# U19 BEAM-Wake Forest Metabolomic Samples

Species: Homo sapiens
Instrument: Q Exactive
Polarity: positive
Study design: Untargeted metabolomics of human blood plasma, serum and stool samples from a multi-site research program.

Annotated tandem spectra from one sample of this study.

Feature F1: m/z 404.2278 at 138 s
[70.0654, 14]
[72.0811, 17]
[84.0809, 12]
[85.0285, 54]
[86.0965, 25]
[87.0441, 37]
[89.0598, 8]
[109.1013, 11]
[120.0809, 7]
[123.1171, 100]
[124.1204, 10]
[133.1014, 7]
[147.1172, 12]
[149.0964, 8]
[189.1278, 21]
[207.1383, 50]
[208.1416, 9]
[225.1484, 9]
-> Ion formula C19H34NO8+; adduct and structure open. (p = 0.99).
Peaks: 225.1484 = C13H21O3+ | 207.1383 = C13H19O2+ | 189.1278 = C13H17O+ | 149.0964 = C10H13O+ | 147.1172 = C11H15+ | 133.1014 = C10H13+ | 123.1171 = C9H15+ | 109.1013 = C8H13+ | 89.0598 = C4H9O2+ | 87.0441 = C4H7O2+ | 85.0285 = C4H5O2+

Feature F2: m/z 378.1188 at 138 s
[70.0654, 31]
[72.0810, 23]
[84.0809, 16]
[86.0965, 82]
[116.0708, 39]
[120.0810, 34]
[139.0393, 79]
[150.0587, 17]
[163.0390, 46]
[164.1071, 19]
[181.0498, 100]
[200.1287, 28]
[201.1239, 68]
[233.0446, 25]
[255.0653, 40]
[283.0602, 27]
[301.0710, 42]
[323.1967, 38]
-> Ion formula C18H20NO8+; adduct and structure open. (p = 0.98).
Peaks: 301.0710 = C16H13O6+ (loss of C2H7NO2) | 283.0602 = C16H11O5+ (loss of C2H9NO3) | 255.0653 = C15H11O4+ | 233.0446 = C12H9O5+ | 181.0498 = C9H9O4+ | 164.1071 = C10H14NO+ | 163.0390 = C9H7O3+ | 139.0393 = C7H7O3+

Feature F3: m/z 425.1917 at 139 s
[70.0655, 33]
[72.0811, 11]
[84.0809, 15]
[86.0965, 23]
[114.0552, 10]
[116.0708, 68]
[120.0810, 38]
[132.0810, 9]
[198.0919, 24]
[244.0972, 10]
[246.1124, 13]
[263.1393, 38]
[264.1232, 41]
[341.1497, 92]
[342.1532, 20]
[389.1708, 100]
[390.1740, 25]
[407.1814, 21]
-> Ion C20H29N2O8+, likely [M+H]+ of C20H28N2O8; structure open. Class: Carboxylic acids and derivatives. (p = 0.94).
Possible structures for C20H28N2O8 [M+H]+ (probability): O=C(CNC(Cc1ccccc1)C(=O)N1CCCC1C(=O)O)C(O)C(O)C(O)CO (in silico) 0.13 | O=C(O)C1CCCN1C(=O)C(Cc1ccccc1)NCC1(O)OC(CO)C(O)C1O (in silico) 0.04 | other 0.83
Peaks: 407.1814 = C20H27N2O7+ (loss of H2O) | 389.1708 = C20H25N2O6+ (loss of 2 H2O) | 341.1497 = C19H21N2O4+ (loss of CH8O4) | 264.1232 = C14H18NO4+ | 263.1393 = C14H19N2O3+ | 246.1124 = C14H16NO3+ | 244.0972 = C14H14NO3+ | 198.0919 = C13H12NO+ | 132.0810 = C9H10N+ | 120.0810 = C8H10N+ | 116.0708 = C5H10NO2+ | 114.0552 = C5H8NO2+ | 86.0965 = C5H12N+ | 84.0809 = C5H10N+ | 72.0811 = C4H10N+ | 70.0655 = C4H8N+

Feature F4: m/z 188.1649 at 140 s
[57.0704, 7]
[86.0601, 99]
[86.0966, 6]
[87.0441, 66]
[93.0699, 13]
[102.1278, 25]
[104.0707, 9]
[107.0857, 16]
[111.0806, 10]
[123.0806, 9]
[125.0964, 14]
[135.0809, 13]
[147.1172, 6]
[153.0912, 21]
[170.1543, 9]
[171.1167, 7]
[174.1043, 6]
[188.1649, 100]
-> Ion C10H22NO2+, likely [M+H]+ of C10H21NO2; structure open. (p = 0.97).
Peaks: 188.1649 = C10H22NO2+ precursor | 170.1543 = C10H20NO+ (loss of H2O) | 125.0964 = C8H13O+ (loss of C2H9NO) | 111.0806 = C7H11O+ (loss of C3H11NO) | 107.0857 = C8H11+ (loss of C2H11NO2) | 104.0707 = C4H10NO2+ (loss of C6H12) | 102.1278 = C6H16N+ (loss of C4H6O2) | 93.0699 = C7H9+ (loss of C3H13NO2) | 87.0441 = C4H7O2+ | 86.0966 = C5H12N+ | 86.0601 = C4H8NO+ | 57.0704 = C4H9+

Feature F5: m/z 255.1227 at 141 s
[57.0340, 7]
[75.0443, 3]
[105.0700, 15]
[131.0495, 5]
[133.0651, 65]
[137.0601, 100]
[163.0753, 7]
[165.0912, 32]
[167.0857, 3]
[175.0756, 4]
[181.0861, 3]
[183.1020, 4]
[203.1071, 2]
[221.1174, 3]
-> Tentative composition C13H19O5+. (p = 0.72).
Peaks: 183.1020 = C10H15O3+ (loss of C3H4O2) | 175.0756 = C11H11O2+ (loss of C2H8O3) | 165.0912 = C10H13O2+ (loss of C3H6O3) | 163.0753 = C10H11O2+ (loss of C3H8O3) | 137.0601 = C8H9O2+ | 133.0651 = C9H9O+ | 131.0495 = C9H7O+ | 105.0700 = C8H9+ | 57.0340 = C3H5O+

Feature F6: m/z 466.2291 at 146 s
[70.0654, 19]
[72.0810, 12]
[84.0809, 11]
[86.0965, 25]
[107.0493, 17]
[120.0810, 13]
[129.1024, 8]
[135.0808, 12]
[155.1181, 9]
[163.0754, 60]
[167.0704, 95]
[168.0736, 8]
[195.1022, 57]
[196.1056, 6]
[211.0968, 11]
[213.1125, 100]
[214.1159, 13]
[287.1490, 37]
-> Ion formula C20H36NO11+; adduct and structure open. (p = 1.00).
Peaks: 287.1490 = C14H23O6+ | 213.1125 = C11H17O4+ | 211.0968 = C11H15O4+ | 195.1022 = C11H15O3+ | 167.0704 = C9H11O3+ | 163.0754 = C10H11O2+ | 135.0808 = C9H11O+ | 107.0493 = C7H7O+

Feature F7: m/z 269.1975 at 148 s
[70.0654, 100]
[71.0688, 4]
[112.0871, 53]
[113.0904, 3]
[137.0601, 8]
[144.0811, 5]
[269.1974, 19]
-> Tentative composition C13H25N4O2+. (p = 0.71).
Peaks: 269.1974 = C13H25N4O2+ precursor | 144.0811 = C10H10N+ | 137.0601 = C8H9O2+ | 112.0871 = C5H10N3+ | 70.0654 = C4H8N+

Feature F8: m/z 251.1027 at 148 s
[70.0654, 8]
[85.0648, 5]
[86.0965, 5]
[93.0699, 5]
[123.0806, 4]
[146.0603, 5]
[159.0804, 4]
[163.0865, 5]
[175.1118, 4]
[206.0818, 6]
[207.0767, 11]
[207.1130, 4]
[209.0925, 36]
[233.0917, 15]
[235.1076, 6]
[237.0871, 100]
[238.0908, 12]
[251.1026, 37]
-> Ion formula C12H15N2O4+; adduct and structure open. (p = 0.99).
Peaks: 251.1026 = C12H15N2O4+ precursor | 237.0871 = C11H13N2O4+ (loss of CH2) | 233.0917 = C12H13N2O3+ (loss of H2O) | 209.0925 = C10H13N2O3+ (loss of C2H2O) | 207.1130 = C11H15N2O2+ (loss of CO2) | 207.0767 = C10H11N2O3+ (loss of C2H4O) | 206.0818 = C11H12NO3+ (loss of CH3NO) | 163.0865 = C9H11N2O+ (loss of C3H4O3) | 159.0804 = C11H11O+ (loss of CH4N2O3) | 146.0603 = C9H8NO+ | 123.0806 = C8H11O+ | 93.0699 = C7H9+ | 85.0648 = C5H9O+ | 70.0654 = C4H8N+

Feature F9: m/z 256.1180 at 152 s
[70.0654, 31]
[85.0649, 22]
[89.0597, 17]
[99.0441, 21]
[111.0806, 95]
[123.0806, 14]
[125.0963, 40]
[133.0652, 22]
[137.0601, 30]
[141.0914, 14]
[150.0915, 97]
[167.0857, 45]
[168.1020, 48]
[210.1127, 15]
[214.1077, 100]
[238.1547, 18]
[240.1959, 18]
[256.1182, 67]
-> Ion C12H18NO5+, likely [M+H]+ of C12H17NO5; structure open. (p = 0.91).
Peaks: 256.1182 = C12H18NO5+ precursor | 214.1077 = C10H16NO4+ (loss of C2H2O) | 210.1127 = C11H16NO3+ (loss of CH2O2) | 168.1020 = C9H14NO2+ (loss of C3H4O3) | 150.0915 = C9H12NO+ | 141.0914 = C8H13O2+ | 137.0601 = C8H9O2+ | 133.0652 = C9H9O+ | 125.0963 = C8H13O+ | 123.0806 = C8H11O+ | 111.0806 = C7H11O+ | 99.0441 = C5H7O2+ | 89.0597 = C4H9O2+ | 85.0649 = C5H9O+ | 70.0654 = C4H8N+

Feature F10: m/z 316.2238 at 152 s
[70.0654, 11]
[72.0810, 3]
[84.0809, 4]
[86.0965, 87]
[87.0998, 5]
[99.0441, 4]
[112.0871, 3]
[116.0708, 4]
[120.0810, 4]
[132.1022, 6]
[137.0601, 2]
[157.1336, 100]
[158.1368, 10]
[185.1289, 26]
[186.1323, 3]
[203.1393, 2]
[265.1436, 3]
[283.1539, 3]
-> Ion C15H30N3O4+, likely [M+H]+ of C15H29N3O4; structure open. (p = 0.98).
Possible structures for C15H29N3O4 [M+H]+ (probability): Ala-Ile-Ile, CCC(C)C(NC(=O)C(NC(=O)C(C)N)C(C)CC)C(=O)O 0.08 | Ala-Ile-Leu, CCC(C)C(NC(=O)C(C)N)C(=O)NC(CC(C)C)C(=O)O 0.06 | Ala-Leu-Ile, CCC(C)C(NC(=O)C(CC(C)C)NC(=O)C(C)N)C(=O)O 0.05 | Ala-Leu-Leu, CC(C)CC(NC(=O)C(CC(C)C)NC(=O)C(C)N)C(=O)O 0.03 | other 0.78
Peaks: 185.1289 = C9H17N2O2+ | 157.1336 = C8H17N2O+ | 132.1022 = C6H14NO2+ | 120.0810 = C8H10N+ | 86.0965 = C5H12N+ | 70.0654 = C4H8N+

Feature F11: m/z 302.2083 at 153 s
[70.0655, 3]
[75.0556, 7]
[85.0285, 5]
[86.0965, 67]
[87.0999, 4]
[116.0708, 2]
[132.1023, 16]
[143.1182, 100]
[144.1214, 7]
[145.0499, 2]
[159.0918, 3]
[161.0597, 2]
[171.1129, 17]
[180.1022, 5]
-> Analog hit: ValylIsoleucine | CCC(C)C(NC(=O)C(N)C(C)C)C(=O)O | [M+H]+ | delta +71.0371 | +C3H5NO. Likely C14H27N3O4, observed as [M+H]+. The formula is firmer than the structure.
Peaks: 143.1182 = C7H15N2O+ | 132.1023 = C6H14NO2+ | 116.0708 = C5H10NO2+ | 86.0965 = C5H12N+ | 70.0655 = C4H8N+

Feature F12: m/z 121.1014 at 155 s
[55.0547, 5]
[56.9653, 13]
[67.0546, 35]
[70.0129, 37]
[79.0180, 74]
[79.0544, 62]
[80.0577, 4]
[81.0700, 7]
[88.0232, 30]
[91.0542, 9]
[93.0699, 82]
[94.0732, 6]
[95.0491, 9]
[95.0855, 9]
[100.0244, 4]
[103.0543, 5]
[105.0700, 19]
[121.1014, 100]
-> Ion formula C9H13+; adduct and structure open. (p = 0.93).
Peaks: 121.1014 = C9H13+ precursor | 105.0700 = C8H9+ (loss of CH4) | 95.0855 = C7H11+ (loss of C2H2) | 93.0699 = C7H9+ (loss of C2H4) | 91.0542 = C7H7+ (loss of C2H6) | 81.0700 = C6H9+ (loss of C3H4) | 79.0544 = C6H7+ (loss of C3H6) | 67.0546 = C5H7+ (loss of C4H6) | 55.0547 = C4H7+ (loss of C5H6)

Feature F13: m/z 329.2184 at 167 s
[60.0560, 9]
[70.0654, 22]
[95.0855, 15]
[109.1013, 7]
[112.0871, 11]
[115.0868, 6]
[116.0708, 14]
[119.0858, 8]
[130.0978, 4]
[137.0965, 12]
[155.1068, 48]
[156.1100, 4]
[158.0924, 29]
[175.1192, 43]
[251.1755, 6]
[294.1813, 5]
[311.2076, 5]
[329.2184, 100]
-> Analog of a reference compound (CCCC=CC(=O)NC(CCCNC(=N)N)C(=O)O); mass difference +58.0419, +C3H6O. Likely C15H28N4O4, observed as [M+H]+. The scaffold is a hypothesis.
Peaks: 329.2184 = C15H29N4O4+ precursor | 311.2076 = C15H27N4O3+ (loss of H2O) | 251.1755 = C14H23N2O2+ (loss of CH6N2O2) | 175.1192 = C6H15N4O2+ | 158.0924 = C6H12N3O2+ | 155.1068 = C9H15O2+ | 137.0965 = C9H13O+ | 130.0978 = C5H12N3O+ | 116.0708 = C5H10NO2+ | 115.0868 = C5H11N2O+ | 112.0871 = C5H10N3+ | 70.0654 = C4H8N+

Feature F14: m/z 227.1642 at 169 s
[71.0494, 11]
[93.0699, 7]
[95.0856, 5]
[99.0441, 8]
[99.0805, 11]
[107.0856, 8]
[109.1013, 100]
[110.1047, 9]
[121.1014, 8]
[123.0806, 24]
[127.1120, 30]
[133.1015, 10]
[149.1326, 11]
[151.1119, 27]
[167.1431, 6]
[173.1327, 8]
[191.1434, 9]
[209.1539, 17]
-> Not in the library, but it fragments like 6-[(2Z)-pent-2-en-1-yl]oxan-2-one (CCC=CCC1CCCC(=O)O1) offset by +58.0419 = +C3H6O. Ion C13H23O3+, neutral C13H22O3. The scaffold is a hypothesis.
Peaks: 209.1539 = C13H21O2+ (loss of H2O) | 191.1434 = C13H19O+ (loss of 2 H2O) | 167.1431 = C11H19O+ (loss of C2H4O2) | 151.1119 = C10H15O+ (loss of C3H8O2) | 133.1015 = C10H13+ (loss of C3H10O3) | 127.1120 = C8H15O+ | 123.0806 = C8H11O+ | 109.1013 = C8H13+ | 107.0856 = C8H11+ | 99.0441 = C5H7O2+ | 95.0856 = C7H11+ | 93.0699 = C7H9+ | 71.0494 = C4H7O+

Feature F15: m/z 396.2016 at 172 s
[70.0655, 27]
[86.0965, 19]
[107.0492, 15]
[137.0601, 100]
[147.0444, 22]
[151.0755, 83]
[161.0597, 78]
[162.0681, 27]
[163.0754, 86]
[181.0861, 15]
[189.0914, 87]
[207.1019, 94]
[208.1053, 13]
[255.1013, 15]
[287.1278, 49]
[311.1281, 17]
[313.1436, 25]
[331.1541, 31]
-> Ion formula C20H30NO7+; adduct and structure open. (p = 0.99).
Peaks: 331.1541 = C19H23O5+ (loss of CH7NO2) | 313.1436 = C19H21O4+ (loss of CH9NO3) | 311.1281 = C19H19O4+ (loss of CH11NO3) | 287.1278 = C17H19O4+ | 207.1019 = C12H15O3+ | 189.0914 = C12H13O2+ | 181.0861 = C10H13O3+ | 163.0754 = C10H11O2+ | 162.0681 = C10H10O2+• | 161.0597 = C10H9O2+ | 151.0755 = C9H11O2+ | 147.0444 = C9H7O2+ | 137.0601 = C8H9O2+ | 107.0492 = C7H7O+

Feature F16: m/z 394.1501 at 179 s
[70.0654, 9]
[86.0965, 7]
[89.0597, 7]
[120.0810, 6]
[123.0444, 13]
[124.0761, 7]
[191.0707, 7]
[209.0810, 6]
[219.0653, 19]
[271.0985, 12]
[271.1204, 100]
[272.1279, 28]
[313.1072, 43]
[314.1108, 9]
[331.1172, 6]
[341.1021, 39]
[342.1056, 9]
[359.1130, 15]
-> Ion formula C19H24NO8+; adduct and structure open. (p = 0.96).
Peaks: 359.1130 = C19H19O7+ (loss of H2O + NH3) | 341.1021 = C19H17O6+ (loss of 2 H2O + NH3) | 331.1172 = C18H19O6+ (loss of CH5NO2) | 313.1072 = C18H17O5+ (loss of CH7NO3) | 272.1279 = C16H18NO3+ | 271.1204 = C16H17NO3+• | 219.0653 = C12H11O4+ | 209.0810 = C11H13O4+ | 191.0707 = C11H11O3+ | 123.0444 = C7H7O2+ | 89.0597 = C4H9O2+

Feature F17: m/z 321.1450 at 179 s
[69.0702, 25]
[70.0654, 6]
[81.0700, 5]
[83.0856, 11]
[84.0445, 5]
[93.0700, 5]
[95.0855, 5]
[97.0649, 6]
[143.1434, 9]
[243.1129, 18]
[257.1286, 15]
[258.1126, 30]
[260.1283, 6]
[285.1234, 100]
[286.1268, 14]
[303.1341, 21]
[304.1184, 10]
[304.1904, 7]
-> Ion C16H21N2O5+, likely [M+H]+ of C16H20N2O5; structure open. (p = 0.82).
Peaks: 304.1184 = C16H18NO5+ (loss of NH3) | 303.1341 = C16H19N2O4+ (loss of H2O) | 285.1234 = C16H17N2O3+ (loss of 2 H2O) | 260.1283 = C15H18NO3+ (loss of CH3NO2) | 258.1126 = C15H16NO3+ (loss of CH5NO2) | 257.1286 = C15H17N2O2+ (loss of CH2O2 + H2O) | 243.1129 = C14H15N2O2+ (loss of C2H6O3) | 97.0649 = C6H9O+ | 95.0855 = C7H11+ | 93.0700 = C7H9+ | 84.0445 = C4H6NO+ | 83.0856 = C6H11+ | 81.0700 = C6H9+ | 70.0654 = C4H8N+ | 69.0702 = C5H9+

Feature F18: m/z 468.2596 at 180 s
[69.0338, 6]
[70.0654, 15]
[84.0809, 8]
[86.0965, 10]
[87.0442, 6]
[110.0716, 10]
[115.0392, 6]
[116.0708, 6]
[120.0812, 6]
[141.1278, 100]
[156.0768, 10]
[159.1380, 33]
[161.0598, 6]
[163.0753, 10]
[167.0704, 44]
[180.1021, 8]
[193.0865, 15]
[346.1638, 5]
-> Ion C24H38NO8+, likely [M+NH4]+ of C24H34O8; structure open. (p = 0.93).
Peaks: 193.0865 = C11H13O3+ | 180.1021 = C10H14NO2+ | 167.0704 = C9H11O3+ | 163.0753 = C10H11O2+ | 161.0598 = C10H9O2+ | 159.1380 = C9H19O2+ | 141.1278 = C9H17O+ | 115.0392 = C5H7O3+ | 87.0442 = C4H7O2+ | 69.0338 = C4H5O+

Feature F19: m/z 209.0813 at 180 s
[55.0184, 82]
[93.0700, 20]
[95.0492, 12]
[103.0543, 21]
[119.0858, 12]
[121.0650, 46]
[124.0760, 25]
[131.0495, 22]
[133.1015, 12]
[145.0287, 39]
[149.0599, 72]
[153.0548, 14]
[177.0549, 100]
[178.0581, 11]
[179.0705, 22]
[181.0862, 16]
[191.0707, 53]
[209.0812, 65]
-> C11H12O4, [M+H]+: Sinapaldehyde or an isomer (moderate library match). COc1cc(C=CC=O)cc(OC)c1O.
Peaks: 209.0812 = C11H13O4+ precursor | 191.0707 = C11H11O3+ (loss of H2O) | 177.0549 = C10H9O3+ (loss of CH4O) | 153.0548 = C8H9O3+ (loss of C3H4O) | 149.0599 = C9H9O2+ (loss of C2H4O2) | 145.0287 = C9H5O2+ (loss of C2H8O2) | 131.0495 = C9H7O+ (loss of C2H6O3) | 121.0650 = C8H9O+ (loss of C3H4O3) | 103.0543 = C8H7+ | 93.0700 = C7H9+ | 55.0184 = C3H3O+

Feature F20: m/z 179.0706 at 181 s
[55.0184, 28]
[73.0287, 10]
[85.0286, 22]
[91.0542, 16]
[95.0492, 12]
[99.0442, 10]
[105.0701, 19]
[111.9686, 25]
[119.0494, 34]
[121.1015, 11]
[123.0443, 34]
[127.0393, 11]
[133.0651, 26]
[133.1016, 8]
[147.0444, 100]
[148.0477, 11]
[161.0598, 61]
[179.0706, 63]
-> Level 3: C10H10O3 | [M+H]+ | Coniferyl aldehyde or isomer | COc1cc(C=CC=O)ccc1O May be an in-source fragment of F19.
Peaks: 179.0706 = C10H11O3+ precursor | 161.0598 = C10H9O2+ (loss of H2O) | 147.0444 = C9H7O2+ (loss of CH4O) | 133.0651 = C9H9O+ (loss of CH2O2) | 123.0443 = C7H7O2+ (loss of C3H4O) | 119.0494 = C8H7O+ (loss of C2H4O2) | 105.0701 = C8H9+ (loss of C2H2O3) | 95.0492 = C6H7O+ (loss of C4H4O2) | 91.0542 = C7H7+ (loss of C3H4O3) | 85.0286 = C4H5O2+ (loss of C6H6O) | 55.0184 = C3H3O+
